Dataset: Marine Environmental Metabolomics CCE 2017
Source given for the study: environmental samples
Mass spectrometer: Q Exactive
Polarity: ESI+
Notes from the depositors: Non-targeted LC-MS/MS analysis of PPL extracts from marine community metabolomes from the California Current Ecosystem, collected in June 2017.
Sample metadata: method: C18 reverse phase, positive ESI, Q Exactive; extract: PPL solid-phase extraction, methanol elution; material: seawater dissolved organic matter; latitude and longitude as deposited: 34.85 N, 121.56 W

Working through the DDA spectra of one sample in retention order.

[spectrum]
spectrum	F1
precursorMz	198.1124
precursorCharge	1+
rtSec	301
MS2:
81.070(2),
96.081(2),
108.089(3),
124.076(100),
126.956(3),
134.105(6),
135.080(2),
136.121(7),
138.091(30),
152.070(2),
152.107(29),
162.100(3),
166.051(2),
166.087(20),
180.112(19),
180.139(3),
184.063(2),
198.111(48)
Composition C10H16NO3+; not identified further.
Annotated peaks: 198.111: C10H16NO3+ precursor | 166.087: C9H12NO2+ (loss of CH4O) | 152.107: C9H14NO+ (loss of CH2O2) | 138.091: C8H12NO+ (loss of C2H4O2) | 124.076: C7H10NO+ (loss of C3H6O2)

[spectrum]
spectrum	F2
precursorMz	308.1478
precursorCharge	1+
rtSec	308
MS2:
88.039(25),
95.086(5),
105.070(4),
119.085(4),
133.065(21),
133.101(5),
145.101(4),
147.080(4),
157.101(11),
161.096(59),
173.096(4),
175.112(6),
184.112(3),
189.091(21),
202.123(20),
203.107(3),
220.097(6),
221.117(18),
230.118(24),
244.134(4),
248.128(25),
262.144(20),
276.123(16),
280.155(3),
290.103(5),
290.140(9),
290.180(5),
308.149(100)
Composition C16H22NO5+; not identified further. Class: Carboxylic acids and derivatives.
Annotated peaks: 308.149: C16H22NO5+ precursor | 280.155: C15H22NO4+ (loss of CO) | 276.123: C15H18NO4+ (loss of CH4O) | 262.144: C15H20NO3+ (loss of CH2O2) | 248.128: C14H18NO3+ (loss of C2H4O2) | 244.134: C15H18NO2+ (loss of CH2O2 + H2O) | 230.118: C14H16NO2+ (loss of C2H6O3) | 221.117: C13H17O3+ (loss of C3H5NO2) | 220.097: C12H14NO3+ (loss of C4H8O2) | 203.107: C13H15O2+ | 202.123: C13H16NO+ | 189.091: C12H13O2+ | 184.112: C13H14N+ | 175.112: C12H15O+ | 173.096: C12H13O+ | 161.096: C11H13O+ | 157.101: C12H13+ | 147.080: C10H11O+ | 133.065: C9H9O+ | 119.085: C9H11+ | 105.070: C8H9+ | 95.086: C7H11+ | 88.039: C3H6NO2+

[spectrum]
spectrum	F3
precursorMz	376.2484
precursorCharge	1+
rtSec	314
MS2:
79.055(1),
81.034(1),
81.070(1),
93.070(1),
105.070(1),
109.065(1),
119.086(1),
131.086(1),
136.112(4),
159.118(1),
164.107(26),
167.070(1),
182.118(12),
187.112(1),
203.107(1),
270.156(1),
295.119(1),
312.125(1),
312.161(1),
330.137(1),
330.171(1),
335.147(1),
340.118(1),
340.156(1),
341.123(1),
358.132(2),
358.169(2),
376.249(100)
Composition C22H34NO4+; not identified further.
Annotated peaks: 376.249: C22H34NO4+ precursor | 182.118: C10H16NO2+ | 164.107: C10H14NO+ | 136.112: C9H14N+ | 109.065: C7H9O+ | 93.070: C7H9+

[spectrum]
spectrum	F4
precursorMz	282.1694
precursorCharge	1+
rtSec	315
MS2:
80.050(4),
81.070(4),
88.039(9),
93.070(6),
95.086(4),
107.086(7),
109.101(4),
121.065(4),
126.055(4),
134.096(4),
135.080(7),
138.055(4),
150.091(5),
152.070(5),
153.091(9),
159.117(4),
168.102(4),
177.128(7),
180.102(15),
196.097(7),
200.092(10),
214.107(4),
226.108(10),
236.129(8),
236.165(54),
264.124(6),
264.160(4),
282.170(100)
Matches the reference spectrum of Dainic Acid A. Formula C15H23NO4, ion [M+H]+, structure CC(C)=CCC=C(C)C1CNC(C(=O)O)C1CC(=O)O. Regioisomers cannot be ruled out by MS2. Compound class: Carboxylic acids and derivatives.
Annotated peaks: 282.170: C15H24NO4+ precursor | 264.160: C15H22NO3+ (loss of H2O) | 236.165: C14H22NO2+ (loss of CH2O2) | 226.108: C11H16NO4+ (piece *CC=C(C)C1CNC(C(=O)O)C1CC(=O)O) | 214.107: C10H16NO4+ (piece *C=C(C)C1CNC(C(=O)O)C1CC(=O)O) | 200.092: C9H14NO4+ (loss of C6H10) | 196.097: C10H14NO3+ (loss of C5H10O) | 180.102: C10H14NO2+ | 177.128: C12H17O+ | 168.102: C9H14NO2+ | 159.117: C12H15+ | 153.091: C9H13O2+ | 152.070: C8H10NO2+ | 150.091: C9H12NO+ | 138.055: C7H8NO2+ | 135.080: C9H11O+ | 134.096: C9H12N+ | 126.055: C6H8NO2+ | 121.065: C8H9O+ | 109.101: C8H13+ (piece *C(C)=CCC=C(C)C) | 107.086: C8H11+ | 95.086: C7H11+ | 93.070: C7H9+ | 88.039: C3H6NO2+ | 81.070: C6H9+ | 80.050: C5H6N+

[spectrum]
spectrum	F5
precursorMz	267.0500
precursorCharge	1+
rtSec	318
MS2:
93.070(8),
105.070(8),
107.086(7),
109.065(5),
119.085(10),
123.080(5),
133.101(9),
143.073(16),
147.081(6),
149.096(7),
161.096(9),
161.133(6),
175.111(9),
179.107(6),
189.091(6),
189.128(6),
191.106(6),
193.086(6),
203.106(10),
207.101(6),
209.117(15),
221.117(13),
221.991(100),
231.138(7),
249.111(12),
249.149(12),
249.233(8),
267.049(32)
Ion C12H16BrN2+, likely [M+H]+ of C12H15BrN2; structure open. Class: Indoles and derivatives.
Annotated peaks: 267.049: C12H16BrN2+ precursor | 221.991: C10H9BrN+ (loss of C2H7N) | 143.073: C10H9N+• | 119.085: C9H11+ | 107.086: C8H11+ | 105.070: C8H9+ | 93.070: C7H9+

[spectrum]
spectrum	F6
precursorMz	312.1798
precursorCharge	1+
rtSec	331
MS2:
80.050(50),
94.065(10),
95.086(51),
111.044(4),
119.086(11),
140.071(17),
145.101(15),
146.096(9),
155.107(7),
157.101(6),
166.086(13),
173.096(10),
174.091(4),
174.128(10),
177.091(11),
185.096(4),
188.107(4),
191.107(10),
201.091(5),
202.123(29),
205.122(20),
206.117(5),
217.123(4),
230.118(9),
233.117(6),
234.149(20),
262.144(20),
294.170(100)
Best ion formula, uncertain: C16H26NO5+. This ion alone may not settle the call.
Annotated peaks: 294.170: C16H24NO4+ (loss of H2O) | 262.144: C15H20NO3+ (loss of CH6O2) | 234.149: C14H20NO2+ (loss of C2H6O3) | 233.117: C14H17O3+ (loss of C2H9NO2) | 230.118: C14H16NO2+ (loss of C2H10O3) | 206.117: C12H16NO2+ | 205.122: C13H17O2+ | 202.123: C13H16NO+ | 201.091: C13H13O2+ | 191.107: C12H15O2+ | 177.091: C11H13O2+ | 174.128: C12H16N+ | 166.086: C9H12NO2+ | 157.101: C12H13+ | 155.107: C9H15O2+ | 146.096: C10H12N+ | 140.071: C7H10NO2+ | 119.086: C9H11+ | 111.044: C6H7O2+ | 95.086: C7H11+ | 94.065: C6H8N+ | 80.050: C5H6N+

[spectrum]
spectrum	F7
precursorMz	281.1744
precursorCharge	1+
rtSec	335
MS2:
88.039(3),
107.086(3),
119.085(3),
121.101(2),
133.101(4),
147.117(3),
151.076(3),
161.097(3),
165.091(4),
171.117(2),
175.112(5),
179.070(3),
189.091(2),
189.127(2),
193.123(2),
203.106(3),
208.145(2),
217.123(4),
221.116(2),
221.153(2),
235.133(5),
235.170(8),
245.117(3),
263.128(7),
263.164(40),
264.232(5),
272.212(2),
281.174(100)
Ion C16H25O4+, likely [M+H]+ of C16H24O4; structure open.
Annotated peaks: 281.174: C16H25O4+ precursor | 263.164: C16H23O3+ (loss of H2O) | 235.170: C15H23O2+ (loss of CH2O2) | 235.133: C14H19O3+ (loss of C2H6O) | 221.153: C14H21O2+ (loss of C2H4O2) | 217.123: C14H17O2+ (loss of C2H8O2) | 203.106: C13H15O2+ (loss of C3H10O2) | 193.123: C12H17O2+ (loss of C4H8O2) | 189.127: C13H17O+ (loss of C3H8O3) | 179.070: C10H11O3+ | 175.112: C12H15O+ | 171.117: C13H15+ | 165.091: C10H13O2+ | 161.097: C11H13O+ | 151.076: C9H11O2+ | 147.117: C11H15+ | 121.101: C9H13+ | 119.085: C9H11+ | 107.086: C8H11+

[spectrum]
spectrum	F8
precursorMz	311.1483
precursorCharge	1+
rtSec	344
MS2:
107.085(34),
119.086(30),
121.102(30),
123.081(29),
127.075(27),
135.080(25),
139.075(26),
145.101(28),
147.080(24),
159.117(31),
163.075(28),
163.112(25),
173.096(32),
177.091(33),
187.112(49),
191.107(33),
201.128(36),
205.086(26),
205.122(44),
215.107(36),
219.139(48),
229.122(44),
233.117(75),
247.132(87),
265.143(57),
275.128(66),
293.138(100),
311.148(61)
Ion C16H23O6+, likely [M+H]+ of C16H22O6; structure open.
Annotated peaks: 311.148: C16H23O6+ precursor | 293.138: C16H21O5+ (loss of H2O) | 275.128: C16H19O4+ (loss of 2 H2O) | 265.143: C15H21O4+ (loss of CH2O2) | 247.132: C15H19O3+ (loss of CH2O2 + H2O) | 233.117: C14H17O3+ (loss of C2H6O3) | 229.122: C15H17O2+ (loss of CH6O4) | 219.139: C14H19O2+ (loss of C2H4O4) | 215.107: C14H15O2+ (loss of C2H8O4) | 205.122: C13H17O2+ | 205.086: C12H13O3+ | 201.128: C14H17O+ | 191.107: C12H15O2+ | 187.112: C13H15O+ | 177.091: C11H13O2+ | 173.096: C12H13O+ | 163.112: C11H15O+ | 163.075: C10H11O2+ | 159.117: C12H15+ | 147.080: C10H11O+ | 139.075: C8H11O2+ | 135.080: C9H11O+ | 127.075: C7H11O2+ | 123.081: C8H11O+ | 121.102: C9H13+ | 119.086: C9H11+ | 107.085: C8H11+

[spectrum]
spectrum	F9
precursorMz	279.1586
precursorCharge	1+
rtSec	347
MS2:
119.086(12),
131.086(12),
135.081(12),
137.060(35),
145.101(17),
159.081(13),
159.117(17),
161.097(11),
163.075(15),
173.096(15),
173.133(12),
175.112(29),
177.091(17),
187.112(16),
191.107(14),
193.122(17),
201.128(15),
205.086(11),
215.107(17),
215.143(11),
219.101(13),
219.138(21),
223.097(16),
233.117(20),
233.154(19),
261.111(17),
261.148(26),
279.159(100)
Composition C16H23O4+; not identified further.
Annotated peaks: 279.159: C16H23O4+ precursor | 261.148: C16H21O3+ (loss of H2O) | 233.154: C15H21O2+ (loss of CH2O2) | 233.117: C14H17O3+ (loss of C2H6O) | 223.097: C12H15O4+ (loss of C4H8) | 219.138: C14H19O2+ (loss of C2H4O2) | 219.101: C13H15O3+ (loss of C3H8O) | 215.143: C15H19O+ (loss of CH2O2 + H2O) | 215.107: C14H15O2+ (loss of C2H8O2) | 205.086: C12H13O3+ (loss of C4H10O) | 201.128: C14H17O+ (loss of C2H6O3) | 193.122: C12H17O2+ (loss of C4H6O2) | 191.107: C12H15O2+ (loss of C4H8O2) | 187.112: C13H15O+ (loss of C3H8O3) | 177.091: C11H13O2+ | 175.112: C12H15O+ | 173.133: C13H17+ | 173.096: C12H13O+ | 163.075: C10H11O2+ | 161.097: C11H13O+ | 159.117: C12H15+ | 159.081: C11H11O+ | 137.060: C8H9O2+ | 135.081: C9H11O+ | 131.086: C10H11+ | 119.086: C9H11+

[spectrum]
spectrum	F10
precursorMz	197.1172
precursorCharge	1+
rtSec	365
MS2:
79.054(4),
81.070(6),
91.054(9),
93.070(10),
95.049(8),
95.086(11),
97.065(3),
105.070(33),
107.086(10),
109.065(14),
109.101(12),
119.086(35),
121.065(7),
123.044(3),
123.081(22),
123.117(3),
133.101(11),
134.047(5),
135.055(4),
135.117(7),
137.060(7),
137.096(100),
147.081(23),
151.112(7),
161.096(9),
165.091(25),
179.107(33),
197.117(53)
Composition C11H17O3+; not identified further.
Annotated peaks: 197.117: C11H17O3+ precursor | 179.107: C11H15O2+ (loss of H2O) | 165.091: C10H13O2+ (loss of CH4O) | 161.096: C11H13O+ (loss of 2 H2O) | 151.112: C10H15O+ (loss of CH2O2) | 147.081: C10H11O+ (loss of CH6O2) | 137.096: C9H13O+ (loss of C2H4O2) | 137.060: C8H9O2+ (loss of C3H8O) | 135.117: C10H15+ (loss of CH2O3) | 123.081: C8H11O+ (loss of C3H6O2) | 121.065: C8H9O+ (loss of C3H8O2) | 119.086: C9H11+ (loss of C2H6O3) | 109.101: C8H13+ (loss of C3H4O3) | 109.065: C7H9O+ (loss of C4H8O2) | 107.086: C8H11+ (loss of C3H6O3) | 105.070: C8H9+ (loss of C3H8O3) | 95.086: C7H11+ | 95.049: C6H7O+ | 93.070: C7H9+ | 91.054: C7H7+ | 81.070: C6H9+

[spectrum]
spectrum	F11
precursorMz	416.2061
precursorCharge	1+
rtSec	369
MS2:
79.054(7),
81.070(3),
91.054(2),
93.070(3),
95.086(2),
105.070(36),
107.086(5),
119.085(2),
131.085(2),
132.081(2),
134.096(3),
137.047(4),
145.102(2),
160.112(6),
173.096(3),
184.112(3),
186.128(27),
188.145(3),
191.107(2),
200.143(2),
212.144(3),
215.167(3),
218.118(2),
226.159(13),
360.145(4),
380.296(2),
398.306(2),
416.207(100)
Ion C23H30NO6+, likely [M+H]+ of C23H29NO6; structure open.
Ranked candidates for C23H29NO6 [M+H]+: Protostemotinine, COC1=C(C)C(=O)OC12C(=O)C(C)=C1CCCCN3C(C4CC(C)C(=O)O4)CCC132: 0.08 | COCCC=CC12C3CC4C5C(C)C(=C6OC(=O)C(C)=C6OC)OC5(O3)C1CCN42: 0.05 | not listed: 0.87
Annotated peaks: 416.207: C23H30NO6+ precursor | 360.145: C19H22NO6+ (loss of C4H8) | 226.159: C16H20N+ | 218.118: C13H16NO2+ | 212.144: C15H18N+ | 200.143: C14H18N+ | 191.107: C12H15O2+ | 186.128: C13H16N+ | 184.112: C13H14N+ | 173.096: C12H13O+ | 160.112: C11H14N+ | 137.047: C7H7NO2+• | 134.096: C9H12N+ | 132.081: C9H10N+ | 131.085: C10H11+ | 119.085: C9H11+ | 107.086: C8H11+ | 105.070: C8H9+ | 95.086: C7H11+ | 93.070: C7H9+ | 91.054: C7H7+ | 81.070: C6H9+ | 79.054: C6H7+

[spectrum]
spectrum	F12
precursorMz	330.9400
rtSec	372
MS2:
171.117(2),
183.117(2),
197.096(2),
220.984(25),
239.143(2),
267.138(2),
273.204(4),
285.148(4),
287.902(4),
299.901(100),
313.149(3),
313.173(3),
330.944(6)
No annotation.

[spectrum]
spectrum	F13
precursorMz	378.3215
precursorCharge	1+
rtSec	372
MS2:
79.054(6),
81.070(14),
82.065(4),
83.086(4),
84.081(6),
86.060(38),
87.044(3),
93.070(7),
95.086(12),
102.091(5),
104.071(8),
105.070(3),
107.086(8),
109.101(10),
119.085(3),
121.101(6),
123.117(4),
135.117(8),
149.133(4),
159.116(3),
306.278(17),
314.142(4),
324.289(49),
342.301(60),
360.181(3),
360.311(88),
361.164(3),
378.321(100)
Ion C20H44NO5+, likely [M+H]+ of C20H43NO5; structure open.
Annotated peaks: 378.321: C20H44NO5+ precursor | 360.311: C20H42NO4+ (loss of H2O) | 342.301: C20H40NO3+ (loss of 2 H2O) | 324.289: C20H38NO2+ (loss of 3 H2O) | 306.278: C20H36NO+ (loss of H8O4) | 149.133: C11H17+ | 135.117: C10H15+ | 123.117: C9H15+ | 121.101: C9H13+ | 109.101: C8H13+ | 107.086: C8H11+ | 104.071: C4H10NO2+ | 102.091: C5H12NO+ | 95.086: C7H11+ | 93.070: C7H9+ | 86.060: C4H8NO+ | 84.081: C5H10N+ | 83.086: C6H11+ | 82.065: C5H8N+ | 81.070: C6H9+ | 79.054: C6H7+

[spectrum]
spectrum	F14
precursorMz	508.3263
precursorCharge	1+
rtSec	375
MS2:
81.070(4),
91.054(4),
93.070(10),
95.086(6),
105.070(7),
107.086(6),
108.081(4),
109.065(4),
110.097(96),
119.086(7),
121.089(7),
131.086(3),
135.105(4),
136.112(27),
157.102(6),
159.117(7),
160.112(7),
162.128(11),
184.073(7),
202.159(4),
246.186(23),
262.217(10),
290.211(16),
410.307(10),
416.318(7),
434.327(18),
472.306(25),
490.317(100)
Composition C28H46NO7+; not identified further.
Annotated peaks: 490.317: C28H44NO6+ (loss of H2O) | 472.306: C28H42NO5+ (loss of 2 H2O) | 434.327: C26H44NO4+ (loss of C2H2O3) | 290.211: C18H28NO2+ | 262.217: C17H28NO+ | 246.186: C16H24NO+ | 162.128: C11H16N+ | 160.112: C11H14N+ | 159.117: C12H15+ | 157.102: C12H13+ | 136.112: C9H14N+ | 119.086: C9H11+ | 110.097: C7H12N+ | 107.086: C8H11+ | 105.070: C8H9+ | 95.086: C7H11+ | 93.070: C7H9+

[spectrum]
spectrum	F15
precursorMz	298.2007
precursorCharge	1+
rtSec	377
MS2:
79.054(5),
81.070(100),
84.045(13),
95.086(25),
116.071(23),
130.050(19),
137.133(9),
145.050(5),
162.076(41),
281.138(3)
Ion C16H28NO4+, likely [M+H]+ of C16H27NO4; structure open. Class: Carboxylic acids and derivatives.
Ranked candidates for C16H27NO4 [M+H]+: COC(=O)CCC(NCC=C(C)CCC=C(C)C)C(=O)O (in silico): 0.16 | not listed: 0.84
Annotated peaks: 162.076: C6H12NO4+ | 145.050: C6H9O4+ | 137.133: C10H17+ | 130.050: C5H8NO3+ | 116.071: C5H10NO2+ | 95.086: C7H11+ | 84.045: C4H6NO+ | 81.070: C6H9+ | 79.054: C6H7+

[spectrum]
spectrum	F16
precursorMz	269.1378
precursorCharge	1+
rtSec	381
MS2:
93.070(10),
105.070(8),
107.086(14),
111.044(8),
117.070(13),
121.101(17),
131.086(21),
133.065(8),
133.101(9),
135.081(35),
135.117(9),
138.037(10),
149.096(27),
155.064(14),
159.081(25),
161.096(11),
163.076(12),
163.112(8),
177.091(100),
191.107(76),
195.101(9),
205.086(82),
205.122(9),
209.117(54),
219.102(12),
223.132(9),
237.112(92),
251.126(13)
Ion C14H21O5+, likely [M+H]+ of C14H20O5; structure open.
Annotated peaks: 237.112: C13H17O4+ (loss of CH4O) | 219.102: C13H15O3+ (loss of CH6O2) | 209.117: C12H17O3+ (loss of C2H4O2) | 205.122: C13H17O2+ (loss of CH2O2 + H2O) | 205.086: C12H13O3+ (loss of C2H8O2) | 195.101: C11H15O3+ (loss of C3H6O2) | 191.107: C12H15O2+ (loss of C2H6O3) | 177.091: C11H13O2+ (loss of C3H8O3) | 163.112: C11H15O+ | 163.076: C10H11O2+ | 161.096: C11H13O+ | 159.081: C11H11O+ | 149.096: C10H13O+ | 135.117: C10H15+ | 135.081: C9H11O+ | 133.065: C9H9O+ | 131.086: C10H11+ | 121.101: C9H13+ | 117.070: C9H9+ | 111.044: C6H7O2+ | 107.086: C8H11+ | 105.070: C8H9+ | 93.070: C7H9+

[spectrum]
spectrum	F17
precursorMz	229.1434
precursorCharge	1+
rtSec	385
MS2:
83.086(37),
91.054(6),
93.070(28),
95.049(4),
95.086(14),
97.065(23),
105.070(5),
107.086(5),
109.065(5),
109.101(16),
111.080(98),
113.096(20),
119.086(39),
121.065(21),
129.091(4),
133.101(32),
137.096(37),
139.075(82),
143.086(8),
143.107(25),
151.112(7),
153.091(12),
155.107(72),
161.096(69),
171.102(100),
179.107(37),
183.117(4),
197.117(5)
Ion C12H21O4+, likely [M+H]+ of C12H20O4; structure open.
Annotated peaks: 197.117: C11H17O3+ (loss of CH4O) | 179.107: C11H15O2+ (loss of CH6O2) | 171.102: C9H15O3+ (loss of C3H6O) | 161.096: C11H13O+ (loss of CH8O3) | 155.107: C9H15O2+ (loss of C3H6O2) | 153.091: C9H13O2+ (loss of C3H8O2) | 151.112: C10H15O+ (loss of C2H6O3) | 143.107: C8H15O2+ (loss of C4H6O2) | 143.086: C11H11+ (loss of CH10O4) | 139.075: C8H11O2+ (loss of C4H10O2) | 137.096: C9H13O+ (loss of C3H8O3) | 129.091: C7H13O2+ | 121.065: C8H9O+ | 119.086: C9H11+ | 113.096: C7H13O+ | 111.080: C7H11O+ | 109.101: C8H13+ | 109.065: C7H9O+ | 107.086: C8H11+ | 105.070: C8H9+ | 97.065: C6H9O+ | 95.086: C7H11+ | 93.070: C7H9+ | 91.054: C7H7+ | 83.086: C6H11+

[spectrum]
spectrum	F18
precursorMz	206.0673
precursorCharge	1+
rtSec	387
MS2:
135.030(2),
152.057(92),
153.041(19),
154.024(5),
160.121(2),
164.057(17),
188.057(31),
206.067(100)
Composition C8H8N5O2+; not identified further. Class: Imidazopyrimidines.
Annotated peaks: 206.067: C8H8N5O2+ precursor | 188.057: C8H6N5O+ (loss of H2O) | 164.057: C6H6N5O+ (loss of C2H2O) | 153.041: C5H5N4O2+ (loss of C3H3N) | 152.057: C5H6N5O+ (loss of C3H2O)

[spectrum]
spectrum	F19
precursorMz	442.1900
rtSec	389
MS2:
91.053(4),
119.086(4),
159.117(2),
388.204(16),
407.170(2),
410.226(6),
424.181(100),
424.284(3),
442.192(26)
No annotation.

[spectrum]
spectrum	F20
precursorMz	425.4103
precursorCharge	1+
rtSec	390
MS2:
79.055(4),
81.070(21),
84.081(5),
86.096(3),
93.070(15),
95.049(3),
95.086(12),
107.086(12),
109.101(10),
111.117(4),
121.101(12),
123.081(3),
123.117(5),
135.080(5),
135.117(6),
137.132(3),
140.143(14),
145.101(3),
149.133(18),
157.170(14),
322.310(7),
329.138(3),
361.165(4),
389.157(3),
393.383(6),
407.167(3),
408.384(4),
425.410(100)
C26H53N2O2+ fits the precursor and fragments; [M+H]+ of C26H52N2O2. Structure not assigned.
Annotated peaks: 425.410: C26H53N2O2+ precursor | 408.384: C26H50NO2+ (loss of NH3) | 393.383: C25H49N2O+ (loss of CH4O) | 322.310: C21H40NO+ | 157.170: C9H21N2+ | 149.133: C11H17+ | 140.143: C9H18N+ | 137.132: C10H17+ | 135.117: C10H15+ | 135.080: C9H11O+ | 123.117: C9H15+ | 123.081: C8H11O+ | 121.101: C9H13+ | 111.117: C8H15+ | 109.101: C8H13+ | 107.086: C8H11+ | 95.086: C7H11+ | 95.049: C6H7O+ | 93.070: C7H9+ | 86.096: C5H12N+ | 84.081: C5H10N+ | 81.070: C6H9+ | 79.055: C6H7+

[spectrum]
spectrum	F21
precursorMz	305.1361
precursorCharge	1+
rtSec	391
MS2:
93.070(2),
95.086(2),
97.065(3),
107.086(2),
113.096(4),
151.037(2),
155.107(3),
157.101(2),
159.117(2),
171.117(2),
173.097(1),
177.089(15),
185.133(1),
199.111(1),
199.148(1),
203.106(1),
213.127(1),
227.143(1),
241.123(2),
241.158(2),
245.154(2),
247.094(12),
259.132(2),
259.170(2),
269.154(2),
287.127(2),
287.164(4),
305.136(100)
Ion C15H22NaO5+, likely [M+Na]+ of C15H22O5; structure open.
Annotated peaks: 305.136: C15H22NaO5+ precursor | 247.094: C12H16NaO4+ (loss of C3H6O) | 213.127: C15H17O+ (loss of H5NaO4) | 203.106: C13H15O2+ | 199.111: C14H15O+ | 185.133: C14H17+ | 177.089: C9H14NaO2+ | 173.097: C12H13O+ | 171.117: C13H15+ | 159.117: C12H15+ | 157.101: C12H13+ | 155.107: C9H15O2+ | 151.037: C6H8NaO3+ | 113.096: C7H13O+ | 107.086: C8H11+ | 97.065: C6H9O+ | 95.086: C7H11+ | 93.070: C7H9+

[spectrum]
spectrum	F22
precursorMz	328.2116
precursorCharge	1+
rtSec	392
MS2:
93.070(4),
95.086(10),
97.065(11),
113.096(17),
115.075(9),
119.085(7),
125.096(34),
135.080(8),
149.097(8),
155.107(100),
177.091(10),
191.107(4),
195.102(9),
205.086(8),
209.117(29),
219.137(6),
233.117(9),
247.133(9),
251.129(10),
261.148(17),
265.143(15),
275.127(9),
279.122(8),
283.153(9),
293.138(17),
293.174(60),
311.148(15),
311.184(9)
Ion C17H30NO5+, likely [M+NH4]+ of C17H26O5; structure open.
Annotated peaks: 293.174: C17H25O4+ (loss of H2O + NH3) | 283.153: C15H23O5+ (loss of C2H7N) | 265.143: C15H21O4+ (loss of C2H9NO) | 261.148: C16H21O3+ (loss of CH9NO2) | 247.133: C15H19O3+ (loss of C2H11NO2) | 233.117: C14H17O3+ (loss of C3H13NO2) | 209.117: C12H17O3+ | 195.102: C11H15O3+ | 177.091: C11H13O2+ | 155.107: C9H15O2+ | 149.097: C10H13O+ | 135.080: C9H11O+ | 125.096: C8H13O+ | 119.085: C9H11+ | 115.075: C6H11O2+ | 113.096: C7H13O+ | 97.065: C6H9O+ | 95.086: C7H11+ | 93.070: C7H9+
